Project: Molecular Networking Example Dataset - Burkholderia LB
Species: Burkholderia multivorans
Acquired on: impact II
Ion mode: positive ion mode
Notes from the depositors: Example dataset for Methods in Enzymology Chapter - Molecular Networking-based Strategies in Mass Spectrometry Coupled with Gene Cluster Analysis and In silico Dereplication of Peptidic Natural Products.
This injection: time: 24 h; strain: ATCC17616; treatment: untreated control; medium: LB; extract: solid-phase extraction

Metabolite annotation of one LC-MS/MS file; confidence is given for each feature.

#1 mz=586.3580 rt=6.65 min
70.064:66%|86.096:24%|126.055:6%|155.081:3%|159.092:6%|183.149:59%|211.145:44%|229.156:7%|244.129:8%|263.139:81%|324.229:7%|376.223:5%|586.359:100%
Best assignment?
Likely formula C31H47N5O6 ([M+H]+, ion C31H48N5O6+). Confidence 0.99.
Peaks: 70.064 C4H8N+; 86.096 C5H12N+; 126.055 C6H8NO2+; 159.092 C10H11N2+; 211.145 C11H19N2O2+; 244.129 C10H18N3O4+; 263.139 C14H19N2O3+; 376.223 C20H30N3O4+; 586.359 precursor
Candidates for C31H47N5O6 [M+H]+, with the chance of each: CC(C)CC(N)C(=O)N1CCCC1C(=O)NC(CC(C)C)C(=O)N1CCCC1C(=O)NC(Cc1ccccc1)C(=O)O, p=0.27; CCC(C)C(NC(=O)C1CCCN1C(=O)C(N)CC(C)C)C(=O)N1CCCC1C(=O)NC(Cc1ccccc1)C(=O)O (in silico), p=0.06; CCC(C)C(N)C(=O)N1CCCC1C(=O)NC(CC(C)C)C(=O)N1CCCC1C(=O)NC(Cc1ccccc1)C(=O)O (in silico), p=0.03; other, p=0.64

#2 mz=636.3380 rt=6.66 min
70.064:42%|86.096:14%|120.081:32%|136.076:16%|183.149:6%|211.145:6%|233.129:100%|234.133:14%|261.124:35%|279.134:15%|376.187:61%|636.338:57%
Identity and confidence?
Likely formula C34H45N5O7 ([M+H]+, ion C34H46N5O7+). Confidence 0.97.
Peaks: 70.064 C4H8N+; 86.096 C5H12N+; 120.081 C8H10N+; 136.076 C8H10NO+; 211.145 C11H19N2O2+; 233.129 C13H17N2O2+; 261.124 C14H17N2O3+; 279.134 C14H19N2O4+; 636.338 precursor
Candidates for C34H45N5O7 [M+H]+, with the chance of each: CCC(C)C(NC(=O)C(N)Cc1ccccc1)C(=O)N1CCCC1C(=O)NC(Cc1ccc(O)cc1)C(=O)N1CCCC1C(=O)O (in silico), p=0.07; CC(C)CC(NC(=O)C(N)Cc1ccccc1)C(=O)N1CCCC1C(=O)NC(Cc1ccc(O)cc1)C(=O)N1CCCC1C(=O)O (in silico), p=0.03; other, p=0.90

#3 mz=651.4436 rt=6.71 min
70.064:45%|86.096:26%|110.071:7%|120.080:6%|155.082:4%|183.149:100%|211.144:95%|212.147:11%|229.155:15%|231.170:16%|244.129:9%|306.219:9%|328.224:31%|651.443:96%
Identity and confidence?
Ion formula C33H59N6O7+; adduct and structure open. Confidence 0.99.
Peaks: 70.064 C4H8N+; 86.096 C5H12N+; 110.071 C5H8N3+; 120.080 C8H10N+; 211.144 C11H19N2O2+; 229.155 C11H21N2O3+; 231.170 C11H23N2O3+; 244.129 C10H18N3O4+; 651.443 precursor

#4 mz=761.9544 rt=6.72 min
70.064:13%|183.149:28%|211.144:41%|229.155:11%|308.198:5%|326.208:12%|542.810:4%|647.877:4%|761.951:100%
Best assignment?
Unknown.

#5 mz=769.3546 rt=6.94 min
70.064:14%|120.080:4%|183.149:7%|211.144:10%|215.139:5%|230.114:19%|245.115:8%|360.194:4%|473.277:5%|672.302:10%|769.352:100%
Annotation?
Likely formula C39H50N6O9 ([M+Na]+, ion C39H50N6NaO9+). Class: Polypeptides. This ion alone may not settle the call. Confidence 0.90.
Peaks: 70.064 C4H8N+; 120.080 C8H10N+; 769.352 precursor

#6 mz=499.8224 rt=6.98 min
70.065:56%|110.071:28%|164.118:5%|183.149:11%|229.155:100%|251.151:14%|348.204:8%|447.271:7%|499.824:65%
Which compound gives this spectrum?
Unassigned.

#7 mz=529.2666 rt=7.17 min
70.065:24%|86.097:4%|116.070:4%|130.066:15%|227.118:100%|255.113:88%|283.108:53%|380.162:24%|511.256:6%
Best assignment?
Ion formula C27H37N4O7+; adduct and structure open. This ion alone may not settle the call. Confidence 0.91.
Peaks: 70.065 C4H8N+; 116.070 C5H10NO2+; 130.066 C9H8N+; 227.118 C14H15N2O+; 255.113 C15H15N2O2+; 283.108 C16H15N2O3+; 511.256 C27H35N4O6+ loss of H2O

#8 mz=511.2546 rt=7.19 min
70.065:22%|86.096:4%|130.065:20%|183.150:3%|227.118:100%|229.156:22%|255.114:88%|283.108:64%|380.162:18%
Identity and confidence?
Likely formula C27H34N4O6 ([M+H]+, ion C27H35N4O6+). Confidence 0.96.
Peaks: 70.065 C4H8N+; 86.096 C5H12N+; 130.065 C9H8N+; 227.118 C14H15N2O+; 229.156 C11H21N2O3+; 255.114 C15H15N2O2+; 283.108 C16H15N2O3+
